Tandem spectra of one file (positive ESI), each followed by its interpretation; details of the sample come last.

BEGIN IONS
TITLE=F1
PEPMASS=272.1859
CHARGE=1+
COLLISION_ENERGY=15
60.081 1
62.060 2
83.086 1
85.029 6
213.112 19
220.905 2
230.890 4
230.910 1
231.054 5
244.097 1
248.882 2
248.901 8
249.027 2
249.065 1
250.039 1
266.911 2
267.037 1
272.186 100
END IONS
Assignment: Ion formula C14H26NO4+; adduct and structure open. Likely class: Fatty Acyls.
Annotated peaks: m/z 60.081 C3H10N+; m/z 62.060 C2H8NO+; m/z 83.086 C6H11+; m/z 85.029 C4H5O2+; m/z 213.112 C11H17O4+ (loss of C3H9N); m/z 272.186 C14H26NO4+ (precursor)

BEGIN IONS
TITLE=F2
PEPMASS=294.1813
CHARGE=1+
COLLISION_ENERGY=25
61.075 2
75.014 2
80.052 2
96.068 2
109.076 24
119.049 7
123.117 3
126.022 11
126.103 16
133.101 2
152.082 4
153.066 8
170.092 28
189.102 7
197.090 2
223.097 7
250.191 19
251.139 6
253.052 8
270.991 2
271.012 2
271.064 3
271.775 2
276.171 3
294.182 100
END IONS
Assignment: Formula only (level 4): ion C15H24N3O3+; adduct uncertain.
Annotated peaks: m/z 109.076 C6H9N2+; m/z 119.049 C8H7O+; m/z 123.117 C9H15+; m/z 126.103 C6H12N3+; m/z 133.101 C10H13+; m/z 152.082 C7H10N3O+; m/z 153.066 C7H9N2O2+; m/z 170.092 C7H12N3O2+; m/z 189.102 C11H13N2O+; m/z 250.191 C14H24N3O+ (loss of CO2); m/z 251.139 C13H19N2O3+ (loss of C2H5N); m/z 276.171 C15H22N3O2+ (loss of H2O); m/z 294.182 C15H24N3O3+ (precursor)

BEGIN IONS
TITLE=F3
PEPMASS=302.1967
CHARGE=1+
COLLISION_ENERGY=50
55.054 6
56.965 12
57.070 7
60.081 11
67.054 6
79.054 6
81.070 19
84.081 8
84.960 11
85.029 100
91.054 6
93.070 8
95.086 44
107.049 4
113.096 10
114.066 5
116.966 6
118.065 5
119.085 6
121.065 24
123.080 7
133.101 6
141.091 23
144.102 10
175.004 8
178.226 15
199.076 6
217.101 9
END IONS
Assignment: [M+H]+ of CAR 8:1;O, C15H27NO5 (rule-based lipid annotation).
Annotated peaks: m/z 55.054 C4H7+; m/z 57.070 C4H9+; m/z 60.081 C3H10N+; m/z 67.054 C5H7+; m/z 79.054 C6H7+; m/z 81.070 C6H9+; m/z 84.081 C5H10N+; m/z 85.029 C4H5O2+; m/z 91.054 C7H7+; m/z 93.070 C7H9+; m/z 95.086 C7H11+; m/z 107.049 C7H7O+; m/z 113.096 C7H13O+; m/z 118.065 C8H8N+; m/z 119.085 C9H11+; m/z 121.065 C8H9O+; m/z 123.080 C8H11O+; m/z 133.101 C10H13+; m/z 141.091 C8H13O2+; m/z 144.102 C7H14NO2+

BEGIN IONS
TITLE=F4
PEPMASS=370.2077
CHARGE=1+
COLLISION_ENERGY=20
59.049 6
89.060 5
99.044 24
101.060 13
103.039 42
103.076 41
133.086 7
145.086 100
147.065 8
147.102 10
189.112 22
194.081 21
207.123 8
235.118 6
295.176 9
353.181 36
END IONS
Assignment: Ion formula C15H32NO9+; adduct and structure open.
Annotated peaks: m/z 59.049 C3H7O+; m/z 89.060 C4H9O2+; m/z 99.044 C5H7O2+; m/z 101.060 C5H9O2+; m/z 103.039 C4H7O3+; m/z 103.076 C5H11O2+; m/z 133.086 C6H13O3+; m/z 145.086 C7H13O3+; m/z 147.065 C6H11O4+; m/z 147.102 C7H15O3+; m/z 189.112 C9H17O4+; m/z 194.081 C10H12NO3+; m/z 207.123 C9H19O5+; m/z 235.118 C10H19O6+; m/z 295.176 C13H27O7+ (loss of C2H5NO2); m/z 353.181 C15H29O9+ (loss of NH3)

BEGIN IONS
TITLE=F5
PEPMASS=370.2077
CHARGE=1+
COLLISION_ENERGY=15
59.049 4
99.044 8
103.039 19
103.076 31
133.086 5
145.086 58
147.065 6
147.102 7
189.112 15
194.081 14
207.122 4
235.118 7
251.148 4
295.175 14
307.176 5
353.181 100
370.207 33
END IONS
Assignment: Likely formula C15H28O9 ([M+NH4]+, ion C15H32NO9+).
Annotated peaks: m/z 59.049 C3H7O+; m/z 99.044 C5H7O2+; m/z 103.039 C4H7O3+; m/z 103.076 C5H11O2+; m/z 133.086 C6H13O3+; m/z 145.086 C7H13O3+; m/z 147.065 C6H11O4+; m/z 147.102 C7H15O3+; m/z 189.112 C9H17O4+; m/z 194.081 C10H12NO3+; m/z 207.122 C9H19O5+; m/z 235.118 C10H19O6+; m/z 251.148 C11H23O6+; m/z 295.175 C13H27O7+ (loss of C2H5NO2); m/z 307.176 C14H27O7+ (loss of CH5NO2); m/z 353.181 C15H29O9+ (loss of NH3); m/z 370.207 C15H32NO9+ (precursor)
Structure candidates for C15H28O9 [M+NH4]+, most likely first: CCOC(=O)CCOCCOCCOCCOCCOCC(=O)O (0.29); O=C(O)COCCOCCOCCOCCOCC1COCCO1 (in silico) (0.04); none of these (0.67)

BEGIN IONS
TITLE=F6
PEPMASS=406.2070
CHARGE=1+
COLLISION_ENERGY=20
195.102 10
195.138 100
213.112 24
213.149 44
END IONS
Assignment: Likely formula C18H28O9 ([M+NH4]+, ion C18H32NO9+). This ion alone may not settle the call.
Annotated peaks: m/z 195.102 C11H15O3+; m/z 195.138 C12H19O2+; m/z 213.112 C11H17O4+; m/z 213.149 C12H21O3+

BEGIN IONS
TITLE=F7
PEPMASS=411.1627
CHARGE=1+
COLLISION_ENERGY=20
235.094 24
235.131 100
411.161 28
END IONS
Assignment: Likely formula C18H28O9 ([M+Na]+, ion C18H28NaO9+).
Annotated peaks: m/z 235.094 C11H16NaO4+; m/z 235.131 C12H20NaO3+; m/z 411.161 C18H28NaO9+ (precursor)

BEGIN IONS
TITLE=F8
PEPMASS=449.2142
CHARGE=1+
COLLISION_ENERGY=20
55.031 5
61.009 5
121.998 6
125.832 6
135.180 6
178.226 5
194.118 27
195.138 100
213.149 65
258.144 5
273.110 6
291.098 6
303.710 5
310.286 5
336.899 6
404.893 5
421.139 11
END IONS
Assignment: Ion formula C22H34NaO8+; adduct and structure open. May be an in-source fragment.
Annotated peaks: m/z 195.138 C12H19O2+; m/z 213.149 C12H21O3+; m/z 273.110 C14H18NaO4+

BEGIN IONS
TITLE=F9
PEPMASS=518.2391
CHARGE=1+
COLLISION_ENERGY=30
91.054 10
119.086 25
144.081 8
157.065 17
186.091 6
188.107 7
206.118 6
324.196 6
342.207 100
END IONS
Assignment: Ion formula C27H36NO9+; adduct and structure open. Likely class: Organooxygen compounds.
Annotated peaks: m/z 91.054 C7H7+; m/z 119.086 C9H11+; m/z 144.081 C10H10N+; m/z 157.065 C11H9O+; m/z 186.091 C12H12NO+; m/z 188.107 C12H14NO+; m/z 206.118 C12H16NO2+; m/z 324.196 C21H26NO2+; m/z 342.207 C21H28NO3+

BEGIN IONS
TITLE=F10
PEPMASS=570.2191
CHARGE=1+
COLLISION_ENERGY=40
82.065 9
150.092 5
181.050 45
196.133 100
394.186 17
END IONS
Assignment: Best ion formula, uncertain: C26H36NO13+.
Annotated peaks: m/z 82.065 C5H8N+; m/z 150.092 C9H12NO+; m/z 181.050 C9H9O4+; m/z 196.133 C11H18NO2+; m/z 394.186 C20H28NO7+

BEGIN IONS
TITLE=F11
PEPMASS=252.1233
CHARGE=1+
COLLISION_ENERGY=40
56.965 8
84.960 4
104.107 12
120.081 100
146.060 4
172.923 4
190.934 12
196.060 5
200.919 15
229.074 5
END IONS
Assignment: Likely formula C13H17NO4 ([M+H]+, ion C13H18NO4+). Likely class: Carboxylic acids and derivatives.
Annotated peaks: m/z 104.107 C5H14NO+; m/z 120.081 C8H10N+; m/z 146.060 C9H8NO+; m/z 196.060 C9H10NO4+ (loss of C4H8)

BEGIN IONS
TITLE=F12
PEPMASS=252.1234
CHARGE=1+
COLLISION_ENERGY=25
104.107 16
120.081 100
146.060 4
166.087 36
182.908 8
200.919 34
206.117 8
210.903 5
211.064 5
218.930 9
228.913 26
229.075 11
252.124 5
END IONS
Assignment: Likely formula C13H17NO4 ([M+H]+, ion C13H18NO4+). Likely class: Carboxylic acids and derivatives.
Annotated peaks: m/z 104.107 C5H14NO+; m/z 120.081 C8H10N+; m/z 146.060 C9H8NO+; m/z 166.087 C9H12NO2+ (loss of C4H6O2); m/z 206.117 C12H16NO2+ (loss of CH2O2); m/z 252.124 C13H18NO4+ (precursor)
Structure candidates for C13H17NO4 [M+H]+, most likely first: 2-(3-methoxypropanoylamino)-3-phenylpropanoic acid, COCCC(=O)NC(Cc1ccccc1)C(=O)O (0.14); 2-(4-hydroxybutanoylamino)-3-phenylpropanoic acid, O=C(CCCO)NC(Cc1ccccc1)C(=O)O (in silico) (0.11); CC(CO)C(=O)NC(Cc1ccccc1)C(=O)O (0.08); none of these (0.67)

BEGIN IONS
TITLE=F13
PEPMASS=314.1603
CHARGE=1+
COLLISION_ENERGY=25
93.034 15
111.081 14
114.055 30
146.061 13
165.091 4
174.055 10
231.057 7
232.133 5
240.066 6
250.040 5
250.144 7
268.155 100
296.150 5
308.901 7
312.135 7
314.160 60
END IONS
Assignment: Likely formula C15H23NO6 ([M+H]+, ion C15H24NO6+).
Annotated peaks: m/z 93.034 C6H5O+; m/z 111.081 C7H11O+; m/z 114.055 C5H8NO2+; m/z 146.061 C9H8NO+; m/z 165.091 C10H13O2+; m/z 232.133 C14H18NO2+ (loss of CH6O4); m/z 250.144 C14H20NO3+ (loss of CH2O2 + H2O); m/z 268.155 C14H22NO4+ (loss of CH2O2); m/z 296.150 C15H22NO5+ (loss of H2O); m/z 314.160 C15H24NO6+ (precursor)
Structure candidates for C15H23NO6 [M+H]+, most likely first: CC(=CCCC(C)C(=O)O)C1CNC(C(=O)O)C1CC(=O)O (0.15); none of these (0.85)

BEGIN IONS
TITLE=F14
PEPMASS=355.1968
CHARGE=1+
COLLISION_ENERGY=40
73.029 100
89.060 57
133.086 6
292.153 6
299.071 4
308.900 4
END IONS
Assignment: Likely formula C15H30O9 ([M+H]+, ion C15H31O9+). Likely class: Carboxylic acids and derivatives.
Annotated peaks: m/z 73.029 C3H5O2+; m/z 89.060 C4H9O2+; m/z 133.086 C6H13O3+
Structure candidates for C15H30O9 [M+H]+, most likely first: O=COCCOCCOCCOCCOCCOCCOCCO (in silico) (0.22); none of these (0.78)

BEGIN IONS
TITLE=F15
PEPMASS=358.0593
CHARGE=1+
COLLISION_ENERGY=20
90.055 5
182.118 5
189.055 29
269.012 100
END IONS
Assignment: Ion formula C14H16NO8S+; adduct and structure open.
Annotated peaks: m/z 90.055 C3H8NO2+; m/z 189.055 C11H9O3+; m/z 269.012 C11H9O6S+ (loss of C3H7NO2)

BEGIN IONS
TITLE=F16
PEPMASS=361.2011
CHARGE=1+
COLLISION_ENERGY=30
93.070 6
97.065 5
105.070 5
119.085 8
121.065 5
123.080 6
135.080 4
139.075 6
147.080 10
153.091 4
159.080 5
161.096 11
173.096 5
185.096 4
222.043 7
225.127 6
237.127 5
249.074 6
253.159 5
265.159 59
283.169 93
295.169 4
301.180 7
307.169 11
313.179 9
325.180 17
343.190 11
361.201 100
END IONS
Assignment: Ion formula C21H29O5+; adduct and structure open. Likely class: Steroids and steroid derivatives.
Annotated peaks: m/z 93.070 C7H9+; m/z 97.065 C6H9O+; m/z 105.070 C8H9+; m/z 119.085 C9H11+; m/z 121.065 C8H9O+; m/z 123.080 C8H11O+; m/z 135.080 C9H11O+; m/z 139.075 C8H11O2+; m/z 147.080 C10H11O+; m/z 153.091 C9H13O2+; m/z 159.080 C11H11O+; m/z 161.096 C11H13O+; m/z 173.096 C12H13O+; m/z 185.096 C13H13O+; m/z 225.127 C16H17O+; m/z 253.159 C18H21O+; m/z 265.159 C19H21O+ (loss of C2H8O4); m/z 283.169 C19H23O2+ (loss of C2H6O3); m/z 295.169 C20H23O2+ (loss of CH6O3); m/z 301.180 C19H25O3+ (loss of C2H4O2); m/z 307.169 C21H23O2+ (loss of 3 H2O); m/z 325.180 C21H25O3+ (loss of 2 H2O); m/z 361.201 C21H29O5+ (precursor)

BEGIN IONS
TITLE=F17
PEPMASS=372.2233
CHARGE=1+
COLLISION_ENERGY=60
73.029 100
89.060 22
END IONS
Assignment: Likely formula C15H30O9 ([M+NH4]+, ion C15H34NO9+). Likely class: Carboxylic acids and derivatives.
Annotated peaks: m/z 73.029 C3H5O2+; m/z 89.060 C4H9O2+
Structure candidates for C15H30O9 [M+NH4]+, most likely first: O=C(O)CCOCCOCCOCCOCCOCCOCCO (0.21); O=COCCOCCOCCOCCOCCOCCOCCO (in silico) (0.09); COC(=O)COCCOCCOCCOCCOCCOCCO (0.05); none of these (0.65)

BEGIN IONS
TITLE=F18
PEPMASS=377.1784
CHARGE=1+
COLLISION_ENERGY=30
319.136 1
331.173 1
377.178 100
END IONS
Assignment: Likely formula C15H30O9 ([M+Na]+, ion C15H30NaO9+). Likely class: Carboxylic acids and derivatives. This ion alone may not settle the call.
Annotated peaks: m/z 331.173 C14H28NaO7+ (loss of CH2O2); m/z 377.178 C15H30NaO9+ (precursor)

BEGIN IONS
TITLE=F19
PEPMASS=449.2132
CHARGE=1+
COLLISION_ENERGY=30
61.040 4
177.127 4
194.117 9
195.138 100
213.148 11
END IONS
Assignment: Ion formula C19H33N2O10+; adduct and structure open. This ion alone may not settle the call.
Annotated peaks: m/z 177.127 C12H17O+; m/z 194.117 C11H16NO2+; m/z 195.138 C12H19O2+; m/z 213.148 C12H21O3+

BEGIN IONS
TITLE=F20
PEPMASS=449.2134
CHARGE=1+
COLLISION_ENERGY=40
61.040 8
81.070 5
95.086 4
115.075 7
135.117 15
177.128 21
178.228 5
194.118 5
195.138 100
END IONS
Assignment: Ion formula C19H33N2O10+; adduct and structure open. This ion alone may not settle the call.
Annotated peaks: m/z 81.070 C6H9+; m/z 95.086 C7H11+; m/z 115.075 C6H11O2+; m/z 135.117 C10H15+; m/z 177.128 C12H17O+; m/z 194.118 C11H16NO2+; m/z 195.138 C12H19O2+

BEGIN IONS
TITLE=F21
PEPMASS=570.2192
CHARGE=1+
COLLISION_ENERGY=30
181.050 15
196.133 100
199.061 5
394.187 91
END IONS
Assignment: Best ion formula, uncertain: C26H36NO13+.
Annotated peaks: m/z 181.050 C9H9O4+; m/z 196.133 C11H18NO2+; m/z 199.061 C9H11O5+; m/z 394.187 C20H28NO7+

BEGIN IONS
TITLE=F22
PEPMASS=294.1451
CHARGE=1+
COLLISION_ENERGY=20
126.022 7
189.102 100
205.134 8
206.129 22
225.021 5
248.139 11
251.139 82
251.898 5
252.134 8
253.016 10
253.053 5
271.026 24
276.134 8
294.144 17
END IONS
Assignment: Likely formula C14H19N3O4 ([M+H]+, ion C14H20N3O4+). Likely class: Carboxylic acids and derivatives.
Annotated peaks: m/z 189.102 C11H13N2O+; m/z 205.134 C12H17N2O+ (loss of C2H3NO3); m/z 206.129 C11H16N3O+ (loss of C3H4O3); m/z 248.139 C13H18N3O2+ (loss of CH2O2); m/z 251.139 C13H19N2O3+ (loss of HNCO); m/z 252.134 C12H18N3O3+ (loss of C2H2O); m/z 276.134 C14H18N3O3+ (loss of H2O); m/z 294.144 C14H20N3O4+ (precursor)

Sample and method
Species named by the depositors: Homo sapiens
Project: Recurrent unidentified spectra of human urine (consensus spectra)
